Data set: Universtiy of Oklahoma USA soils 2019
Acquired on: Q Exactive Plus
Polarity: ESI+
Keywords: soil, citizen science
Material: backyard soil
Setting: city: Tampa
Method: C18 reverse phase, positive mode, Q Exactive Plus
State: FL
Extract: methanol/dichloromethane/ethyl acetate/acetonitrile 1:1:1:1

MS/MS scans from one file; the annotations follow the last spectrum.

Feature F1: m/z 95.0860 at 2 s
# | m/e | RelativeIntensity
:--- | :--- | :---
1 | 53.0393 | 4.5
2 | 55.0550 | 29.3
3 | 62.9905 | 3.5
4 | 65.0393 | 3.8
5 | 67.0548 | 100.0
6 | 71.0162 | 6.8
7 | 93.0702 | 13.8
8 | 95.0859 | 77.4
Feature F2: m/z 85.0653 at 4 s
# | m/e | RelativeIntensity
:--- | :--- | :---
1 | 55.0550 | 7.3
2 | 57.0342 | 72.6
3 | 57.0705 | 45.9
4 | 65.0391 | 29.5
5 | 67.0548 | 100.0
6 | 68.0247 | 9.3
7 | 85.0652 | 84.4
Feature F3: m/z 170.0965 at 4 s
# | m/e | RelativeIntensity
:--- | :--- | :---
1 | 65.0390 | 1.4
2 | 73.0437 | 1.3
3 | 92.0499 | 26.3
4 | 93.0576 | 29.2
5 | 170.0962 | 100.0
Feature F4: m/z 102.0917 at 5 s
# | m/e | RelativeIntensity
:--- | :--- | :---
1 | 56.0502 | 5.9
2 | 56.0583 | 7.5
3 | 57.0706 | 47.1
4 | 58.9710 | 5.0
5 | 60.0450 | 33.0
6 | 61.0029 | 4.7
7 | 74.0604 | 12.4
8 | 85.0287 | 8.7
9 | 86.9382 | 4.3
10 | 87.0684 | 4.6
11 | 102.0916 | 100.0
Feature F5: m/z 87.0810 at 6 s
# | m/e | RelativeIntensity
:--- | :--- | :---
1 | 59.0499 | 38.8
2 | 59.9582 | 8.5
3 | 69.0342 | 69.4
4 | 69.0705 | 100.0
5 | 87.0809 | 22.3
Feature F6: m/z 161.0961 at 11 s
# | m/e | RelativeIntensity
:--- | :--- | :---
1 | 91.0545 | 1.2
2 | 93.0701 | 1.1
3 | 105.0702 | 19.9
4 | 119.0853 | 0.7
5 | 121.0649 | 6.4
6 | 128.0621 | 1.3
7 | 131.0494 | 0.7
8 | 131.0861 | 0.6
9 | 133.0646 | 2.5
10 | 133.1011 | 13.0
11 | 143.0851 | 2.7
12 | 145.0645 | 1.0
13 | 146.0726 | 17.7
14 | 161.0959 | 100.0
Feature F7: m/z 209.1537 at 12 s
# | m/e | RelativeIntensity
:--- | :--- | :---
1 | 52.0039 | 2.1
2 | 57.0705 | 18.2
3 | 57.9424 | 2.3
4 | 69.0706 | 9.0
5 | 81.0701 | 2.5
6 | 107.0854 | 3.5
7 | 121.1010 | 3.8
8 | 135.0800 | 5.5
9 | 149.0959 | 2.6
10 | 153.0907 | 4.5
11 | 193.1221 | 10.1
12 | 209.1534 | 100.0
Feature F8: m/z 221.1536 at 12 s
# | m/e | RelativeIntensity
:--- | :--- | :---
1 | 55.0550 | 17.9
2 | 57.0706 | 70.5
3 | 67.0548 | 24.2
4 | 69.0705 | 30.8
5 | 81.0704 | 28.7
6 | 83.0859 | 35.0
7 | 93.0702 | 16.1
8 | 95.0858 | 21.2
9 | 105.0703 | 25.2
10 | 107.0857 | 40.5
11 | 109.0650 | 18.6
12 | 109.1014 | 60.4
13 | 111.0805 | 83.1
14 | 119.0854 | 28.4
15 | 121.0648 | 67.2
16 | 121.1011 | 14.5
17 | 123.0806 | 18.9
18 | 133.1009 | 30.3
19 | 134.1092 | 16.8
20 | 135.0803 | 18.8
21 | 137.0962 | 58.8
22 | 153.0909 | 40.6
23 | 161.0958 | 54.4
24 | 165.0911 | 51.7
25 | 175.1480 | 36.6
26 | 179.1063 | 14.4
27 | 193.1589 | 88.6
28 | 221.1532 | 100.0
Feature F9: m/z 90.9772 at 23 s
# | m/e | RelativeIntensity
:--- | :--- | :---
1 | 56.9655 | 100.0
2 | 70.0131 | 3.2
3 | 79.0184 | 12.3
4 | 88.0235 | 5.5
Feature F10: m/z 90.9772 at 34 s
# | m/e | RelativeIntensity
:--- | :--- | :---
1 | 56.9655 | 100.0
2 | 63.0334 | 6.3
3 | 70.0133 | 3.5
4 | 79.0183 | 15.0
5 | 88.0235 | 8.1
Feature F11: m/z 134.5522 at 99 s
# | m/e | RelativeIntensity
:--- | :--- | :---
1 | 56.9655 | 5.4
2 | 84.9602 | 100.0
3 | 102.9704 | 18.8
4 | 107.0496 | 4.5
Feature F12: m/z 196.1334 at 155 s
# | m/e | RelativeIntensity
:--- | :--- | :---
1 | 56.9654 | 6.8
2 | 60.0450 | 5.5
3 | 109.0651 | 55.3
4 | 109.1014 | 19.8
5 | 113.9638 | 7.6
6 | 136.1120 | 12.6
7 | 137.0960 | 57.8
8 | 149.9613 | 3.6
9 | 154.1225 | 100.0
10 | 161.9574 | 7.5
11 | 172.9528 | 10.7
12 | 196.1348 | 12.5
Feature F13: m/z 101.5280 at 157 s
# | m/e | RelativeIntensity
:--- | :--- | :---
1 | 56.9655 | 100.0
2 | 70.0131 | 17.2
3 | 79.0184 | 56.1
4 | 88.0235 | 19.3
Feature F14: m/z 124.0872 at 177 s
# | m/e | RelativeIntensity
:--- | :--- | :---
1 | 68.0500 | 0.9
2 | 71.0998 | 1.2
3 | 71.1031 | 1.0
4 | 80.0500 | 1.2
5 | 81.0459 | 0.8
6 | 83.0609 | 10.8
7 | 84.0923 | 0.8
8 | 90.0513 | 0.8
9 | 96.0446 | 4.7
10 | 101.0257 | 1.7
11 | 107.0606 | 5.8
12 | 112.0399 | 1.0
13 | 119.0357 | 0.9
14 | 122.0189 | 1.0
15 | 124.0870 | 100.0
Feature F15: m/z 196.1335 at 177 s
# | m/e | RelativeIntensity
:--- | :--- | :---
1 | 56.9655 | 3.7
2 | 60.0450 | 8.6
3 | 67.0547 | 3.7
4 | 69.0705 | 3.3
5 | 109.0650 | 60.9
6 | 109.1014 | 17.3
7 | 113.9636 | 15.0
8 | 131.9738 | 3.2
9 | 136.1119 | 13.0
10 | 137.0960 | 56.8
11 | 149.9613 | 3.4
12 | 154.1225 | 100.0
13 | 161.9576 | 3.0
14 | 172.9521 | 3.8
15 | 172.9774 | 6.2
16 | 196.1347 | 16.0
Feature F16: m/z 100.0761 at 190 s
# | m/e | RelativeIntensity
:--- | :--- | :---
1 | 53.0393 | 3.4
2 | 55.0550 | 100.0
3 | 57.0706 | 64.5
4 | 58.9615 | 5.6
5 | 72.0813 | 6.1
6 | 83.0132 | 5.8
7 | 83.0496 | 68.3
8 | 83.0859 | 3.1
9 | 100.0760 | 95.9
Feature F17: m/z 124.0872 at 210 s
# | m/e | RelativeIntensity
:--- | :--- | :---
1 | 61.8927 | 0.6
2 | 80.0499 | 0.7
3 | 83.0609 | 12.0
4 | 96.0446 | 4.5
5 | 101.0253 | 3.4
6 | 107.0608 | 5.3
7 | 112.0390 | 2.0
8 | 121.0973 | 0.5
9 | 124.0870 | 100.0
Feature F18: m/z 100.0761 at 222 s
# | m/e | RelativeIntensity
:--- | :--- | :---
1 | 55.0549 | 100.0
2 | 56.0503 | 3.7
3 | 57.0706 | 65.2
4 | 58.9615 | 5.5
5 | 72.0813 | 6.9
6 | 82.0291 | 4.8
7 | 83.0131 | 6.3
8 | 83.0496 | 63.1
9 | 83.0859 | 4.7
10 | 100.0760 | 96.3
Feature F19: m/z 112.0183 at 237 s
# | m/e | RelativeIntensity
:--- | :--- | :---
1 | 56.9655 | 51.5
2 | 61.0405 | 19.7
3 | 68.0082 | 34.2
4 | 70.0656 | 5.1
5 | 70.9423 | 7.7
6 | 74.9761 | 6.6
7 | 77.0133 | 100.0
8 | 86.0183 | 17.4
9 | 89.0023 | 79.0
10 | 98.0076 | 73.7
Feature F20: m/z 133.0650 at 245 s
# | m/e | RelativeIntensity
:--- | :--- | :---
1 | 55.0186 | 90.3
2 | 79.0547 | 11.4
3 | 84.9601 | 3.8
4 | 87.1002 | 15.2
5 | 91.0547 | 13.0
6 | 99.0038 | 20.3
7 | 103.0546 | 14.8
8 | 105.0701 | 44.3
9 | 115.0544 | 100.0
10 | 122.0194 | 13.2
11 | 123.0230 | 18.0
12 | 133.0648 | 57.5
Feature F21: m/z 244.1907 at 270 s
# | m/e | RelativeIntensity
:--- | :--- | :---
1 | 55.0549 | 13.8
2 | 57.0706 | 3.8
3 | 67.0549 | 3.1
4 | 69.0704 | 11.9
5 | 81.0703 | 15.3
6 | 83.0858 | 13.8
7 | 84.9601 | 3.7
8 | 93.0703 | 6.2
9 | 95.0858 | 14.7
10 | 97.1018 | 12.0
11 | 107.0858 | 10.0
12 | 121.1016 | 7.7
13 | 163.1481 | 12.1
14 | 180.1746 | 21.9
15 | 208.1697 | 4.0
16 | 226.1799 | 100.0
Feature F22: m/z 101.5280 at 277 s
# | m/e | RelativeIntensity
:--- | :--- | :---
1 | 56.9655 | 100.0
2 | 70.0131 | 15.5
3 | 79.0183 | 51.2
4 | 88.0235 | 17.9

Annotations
F1 (95.0860): Ion formula C7H11+; adduct and structure open. (p = 1.00).
Ranked candidates for C7H12O [M+H-H2O]+: 0.13 2E,4Z-Heptadien-1-ol, CCC=CC=CCO | 0.87 none of these
Assigned peaks: 53.0393 C4H5+ (loss of C3H6) | 55.0550 C4H7+ (loss of C3H4) | 67.0548 C5H7+ (loss of C2H4) | 95.0859 C7H11+ precursor
F2 (85.0653): Likely formula C5H8O ([M+H]+, ion C5H9O+).
Ranked candidates for C5H8O [M+H]+: 0.32 2-Pentenal, CCC=CC=O | 0.08 2-methylbicyclo[1.1.0]butan-1-ol, CC1C2CC12O | 0.07 Ethyl vinyl ketone, C=CC(=O)CC | 0.06 pent-3-en-2-one, CC=CC(C)=O | 0.06 3-Methyl-2-butenal, CC(C)=CC=O | 0.41 none of these
Assigned peaks: 55.0550 C4H7+ (loss of CH2O) | 57.0342 C3H5O+ (loss of C2H4) | 57.0705 C4H9+ (loss of CO) | 67.0548 C5H7+ (loss of H2O) | 85.0652 C5H9O+ precursor
F3 (170.0965): Ion formula C12H12N+; adduct and structure open. Class: Benzene and substituted derivatives. (p = 1.00).
Assigned peaks: 65.0390 C5H5+ | 92.0499 C6H6N+ (loss of C6H6) | 93.0576 C6H7N+• | 170.0962 C12H12N+ precursor
F4 (102.0917): Ion formula C5H12NO+; adduct and structure open.
Assigned peaks: 56.0502 C3H6N+ (loss of C2H6O) | 57.0706 C4H9+ (loss of CH3NO) | 60.0450 C2H6NO+ (loss of C3H6) | 74.0604 C3H8NO+ (loss of C2H4) | 102.0916 C5H12NO+ precursor
F5 (87.0810): Likely formula C5H10O ([M+H]+, ion C5H11O+). Class: Organooxygen compounds. (p = 0.94).
Ranked candidates for C5H10O [M+H]+: 0.36 2-methyl-3-buten-2-ol, C=CC(C)(C)O | 0.08 Cyclopentanol, OC1CCCC1 | 0.03 2-Pentanone, CCCC(C)=O | 0.03 Isovaleraldehyde, CC(C)CC=O | 0.03 2-methylbutanal, CCC(C)C=O | 0.47 none of these
Assigned peaks: 59.0499 C3H7O+ (loss of C2H4) | 69.0705 C5H9+ (loss of H2O) | 87.0809 C5H11O+ precursor
F6 (161.0961): Ion formula C11H13O+; adduct and structure open. (p = 1.00).
Assigned peaks: 91.0545 C7H7+ (loss of C4H6O) | 93.0701 C7H9+ (loss of C4H4O) | 105.0702 C8H9+ (loss of C3H4O) | 121.0649 C8H9O+ (loss of C3H4) | 133.0646 C9H9O+ (loss of C2H4) | 133.1011 C10H13+ (loss of CO) | 143.0851 C11H11+ (loss of H2O) | 145.0645 C10H9O+ (loss of CH4) | 146.0726 C10H10O+• | 161.0959 C11H13O+ precursor
F7 (209.1537): Ion formula C13H21O2+; adduct and structure open. (p = 1.00).
Assigned peaks: 57.0705 C4H9+ | 69.0706 C5H9+ | 81.0701 C6H9+ | 107.0854 C8H11+ | 121.1010 C9H13+ (loss of C4H8O2) | 135.0800 C9H11O+ (loss of C4H10O) | 149.0959 C10H13O+ (loss of C3H8O) | 153.0907 C9H13O2+ (loss of C4H8) | 193.1221 C12H17O2+ (loss of CH4) | 209.1534 C13H21O2+ precursor
F8 (221.1536): Ion formula C14H21O2+; adduct and structure open.
Assigned peaks: 55.0550 C4H7+ | 57.0706 C4H9+ | 67.0548 C5H7+ | 69.0705 C5H9+ | 81.0704 C6H9+ | 83.0859 C6H11+ | 93.0702 C7H9+ | 95.0858 C7H11+ | 105.0703 C8H9+ | 107.0857 C8H11+ | 109.0650 C7H9O+ | 109.1014 C8H13+ | 111.0805 C7H11O+ | 119.0854 C9H11+ | 121.0648 C8H9O+ | 121.1011 C9H13+ | 123.0806 C8H11O+ (loss of C6H10O) | 133.1009 C10H13+ (loss of C4H8O2) | 134.1092 C10H14+• | 135.0803 C9H11O+ (loss of C5H10O) | 137.0962 C9H13O+ (loss of C5H8O) | 153.0909 C9H13O2+ (loss of C5H8) | 161.0958 C11H13O+ (loss of C3H8O) | 165.0911 C10H13O2+ (loss of C4H8) | 175.1480 C13H19+ (loss of CH2O2) | 179.1063 C11H15O2+ (loss of C3H6) | 193.1589 C13H21O+ (loss of CO) | 221.1532 C14H21O2+ precursor
F9 (90.9772): No confident match or formula.
F10 (90.9772): Unassigned.
F11 (134.5522): Not annotated.
F12 (196.1334): Ion formula C11H18NO2+; adduct and structure open.
Assigned peaks: 60.0450 C2H6NO+ | 109.0651 C7H9O+ (loss of C4H9NO) | 109.1014 C8H13+ (loss of C3H5NO2) | 136.1120 C9H14N+ (loss of C2H4O2) | 137.0960 C9H13O+ (loss of C2H5NO) | 154.1225 C9H16NO+ (loss of C2H2O) | 196.1348 C11H18NO2+ precursor
F13 (101.5280): Unknown.
F14 (124.0872): Ion formula C6H10N3+; adduct and structure open. Class: Diazines.
Assigned peaks: 68.0500 C4H6N+ (loss of C2H4N2) | 80.0500 C5H6N+ (loss of CH4N2) | 81.0459 C4H5N2+ (loss of C2H5N) | 83.0609 C4H7N2+ (loss of C2H3N) | 107.0606 C6H7N2+ (loss of NH3) | 124.0870 C6H10N3+ precursor
F15 (196.1335): Ion formula C11H18NO2+; adduct and structure open. (p = 1.00).
Assigned peaks: 60.0450 C2H6NO+ | 109.0650 C7H9O+ (loss of C4H9NO) | 109.1014 C8H13+ (loss of C3H5NO2) | 136.1119 C9H14N+ (loss of C2H4O2) | 137.0960 C9H13O+ (loss of C2H5NO) | 154.1225 C9H16NO+ (loss of C2H2O) | 196.1347 C11H18NO2+ precursor
F16 (100.0761): Ion formula C5H10NO+; adduct and structure open.
Assigned peaks: 55.0550 C4H7+ (loss of CH3NO) | 57.0706 C4H9+ (loss of HNCO) | 72.0813 C4H10N+ (loss of CO) | 83.0496 C5H7O+ (loss of NH3) | 100.0760 C5H10NO+ precursor
F17 (124.0872): Ion formula C6H10N3+; adduct and structure open. Class: Diazines.
Assigned peaks: 80.0499 C5H6N+ (loss of CH4N2) | 83.0609 C4H7N2+ (loss of C2H3N) | 107.0608 C6H7N2+ (loss of NH3) | 124.0870 C6H10N3+ precursor
F18 (100.0761): Ion formula C5H10NO+; adduct and structure open.
Assigned peaks: 55.0549 C4H7+ (loss of CH3NO) | 57.0706 C4H9+ (loss of HNCO) | 72.0813 C4H10N+ (loss of CO) | 83.0496 C5H7O+ (loss of NH3) | 100.0760 C5H10NO+ precursor
F19 (112.0183): Not annotated.
F20 (133.0650): cinnamaldehyde, C9H8O, [M+H]+, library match (level 2). SMILES O=CC=Cc1ccccc1. (Phenylpropanoids and polyketides / Cinnamaldehydes).
Assigned peaks: 55.0186 C3H3O+ (loss of C6H6) | 79.0547 C6H7+ from *c1ccccc1 | 91.0547 C7H7+ benzyl/tropylium | 103.0546 C8H7+ (loss of CH2O) | 105.0701 C8H9+ (loss of CO) | 115.0544 C9H7+ (loss of H2O) | 133.0648 C9H9O+ precursor
F21 (244.1907): Likely formula C13H25NO3 ([M+H]+, ion C13H26NO3+). Class: Fatty Acyls. (p = 0.97).
Ranked candidates for C13H25NO3 [M+H]+: 0.21 13-amino-13-oxotridecanoic acid, NC(=O)CCCCCCCCCCCC(=O)O (in silico) | 0.79 none of these
Assigned peaks: 55.0549 C4H7+ | 69.0704 C5H9+ | 81.0703 C6H9+ | 83.0858 C6H11+ | 93.0703 C7H9+ | 95.0858 C7H11+ | 97.1018 C7H13+ | 107.0858 C8H11+ | 121.1016 C9H13+ | 163.1481 C12H19+ (loss of CH7NO3) | 180.1746 C12H22N+ (loss of CH2O2 + H2O) | 226.1799 C13H24NO2+ (loss of H2O)
F22 (101.5280): Not annotated.
